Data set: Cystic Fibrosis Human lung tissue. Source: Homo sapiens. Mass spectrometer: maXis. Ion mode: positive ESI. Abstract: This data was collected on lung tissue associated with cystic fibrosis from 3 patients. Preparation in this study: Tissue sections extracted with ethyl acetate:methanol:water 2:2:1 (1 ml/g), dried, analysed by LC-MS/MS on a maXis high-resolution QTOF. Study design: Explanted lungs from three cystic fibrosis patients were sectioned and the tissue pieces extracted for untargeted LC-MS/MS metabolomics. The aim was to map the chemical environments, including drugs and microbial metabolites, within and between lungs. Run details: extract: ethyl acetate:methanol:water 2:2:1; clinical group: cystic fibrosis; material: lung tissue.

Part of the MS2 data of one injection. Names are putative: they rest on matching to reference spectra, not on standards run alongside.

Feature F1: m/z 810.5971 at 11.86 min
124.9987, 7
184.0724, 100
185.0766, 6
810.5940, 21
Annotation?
[M+H]+ of PC 38:4, C46H84NO8P (rule-based lipid annotation).

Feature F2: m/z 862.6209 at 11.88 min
184.0718, 11
252.2673, 13 C17H34N+
253.2735, 3
256.2577, 4
257.2573, 4
264.2676, 100 C18H34N+
265.2697, 27
266.2744, 6
282.2794, 20 C18H36NO+
283.2805, 4
502.4915, 8
520.5066, 39 C34H66NO2+
521.5082, 14
522.5193, 4 C34H68NO2+
538.5186, 18 C34H68NO3+
539.5210, 11
540.5239, 3
700.5660, 3
844.6104, 18
845.6126, 11
846.6272, 4
862.6098, 6
Annotation?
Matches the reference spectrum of Hex2Cer 18:1;O2/16:0: C46H87NO13, ion [M+H]+.

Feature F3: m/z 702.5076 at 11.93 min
124.9987, 6
184.0729, 100
185.0763, 9
299.0644, 10 C13H16O6P+
355.0663, 7
371.1012, 11
373.1035, 9
445.1160, 8
702.5116, 25 C38H73NO8P+ (precursor)
Best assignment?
Lipid: PC 30:2 (C38H72NO8P, [M+H]+). Only the total of carbons and double bonds is known.

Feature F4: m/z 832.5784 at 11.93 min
124.9984, 13
146.9822, 12 C4H4O4P+
184.0727, 100
649.5132, 4
830.5546, 7
832.5804, 14 C48H83NO8P+ (precursor)
Identity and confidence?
C48H83NO8P+; most likely C48H82NO8P as [M+H]+. No structure assigned. (p = 0.98)

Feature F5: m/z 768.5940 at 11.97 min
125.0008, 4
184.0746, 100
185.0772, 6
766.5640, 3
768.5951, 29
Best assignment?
Lipid: PC O-36:4 (C44H82NO7P, [M+H]+). Sum composition; the individual chains are not resolved.

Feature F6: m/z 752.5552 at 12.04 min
91.0519, 4
107.0851, 4 C8H11+
121.1052, 4
124.9998, 4
133.1002, 4
147.1160, 4
184.0723, 100
185.0742, 4
185.1289, 4
203.1782, 9 C15H23+
294.3177, 6
307.2979, 7 C21H39O+
361.2756, 32
362.2686, 4 C22H36NO3+
392.2894, 15
393.2950, 5
466.3140, 5
484.2800, 7 C25H43NO6P+
485.2713, 3
611.5307, 10
613.5457, 4
691.4324, 3
748.6010, 5
750.5005, 5
752.5594, 21 C43H79NO7P+ (precursor)
Identity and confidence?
Composition C43H79NO7P+; not identified further. Likely class: Glycerophospholipids. (p = 0.95)

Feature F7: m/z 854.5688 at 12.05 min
125.0001, 8
184.0721, 100
185.0732, 9
283.0151, 5 C15H8O4P+
575.5051, 17 C37H67O4+
576.5066, 10
794.5988, 5
854.5704, 48 C50H81NO8P+ (precursor)
Best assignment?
[M+H]+ of PC 42:10, C50H80NO8P (rule-based lipid annotation).

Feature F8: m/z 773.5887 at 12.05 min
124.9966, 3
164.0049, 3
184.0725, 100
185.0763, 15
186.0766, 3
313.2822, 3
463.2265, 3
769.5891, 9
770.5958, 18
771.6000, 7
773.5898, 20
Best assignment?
Not annotated.

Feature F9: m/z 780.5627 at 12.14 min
146.9811, 4
184.0742, 100
185.0785, 8
294.3148, 4
339.2901, 3
349.2115, 3
387.2929, 6
637.5522, 4 C43H73O3+ (loss of CH6NO5P)
778.5401, 11
780.5652, 16
Identity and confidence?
C44H79NO8P+; most likely C44H78NO8P as [M+H]+. No structure assigned. (p = 0.95)

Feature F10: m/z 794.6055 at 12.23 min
125.0001, 3
163.1526, 2
184.0740, 100
185.0786, 3
186.0744, 3
195.0052, 3
337.2767, 11
338.2800, 5
339.2916, 16
340.2896, 8
341.2964, 2
457.2299, 2
459.2467, 2
605.5474, 4 C39H73O4+ (loss of C7H12NO3P)
606.5645, 2
794.6076, 31 C46H85NO7P+ (precursor)
What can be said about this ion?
Lipid: PC O-38:5 (C46H84NO7P, [M+H]+). Sum composition; the individual chains are not resolved.

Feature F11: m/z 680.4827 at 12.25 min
125.0010, 7
184.0736, 63
185.0748, 8
327.0825, 5
439.2051, 31 C26H32O4P+
440.2067, 10
495.2678, 90 C30H40O4P+ (loss of C12H27N)
496.2689, 30
497.2692, 8
551.3307, 32 C34H48O4P+ (loss of C8H19N)
552.3354, 13
553.3427, 7 C34H50O4P+ (loss of C8H17N)
607.3963, 18
663.4568, 100 C42H64O4P+ (loss of NH3)
664.4609, 57
665.4609, 15
666.4717, 4
678.5104, 26
Best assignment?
Composition C42H67NO4P+; not identified further. Likely class: Organic phosphoric acids and derivatives. (p = 0.94)

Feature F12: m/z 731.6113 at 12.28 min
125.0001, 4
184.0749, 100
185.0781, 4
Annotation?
Composition C41H84N2O6P+; not identified further. (p = 1.00)
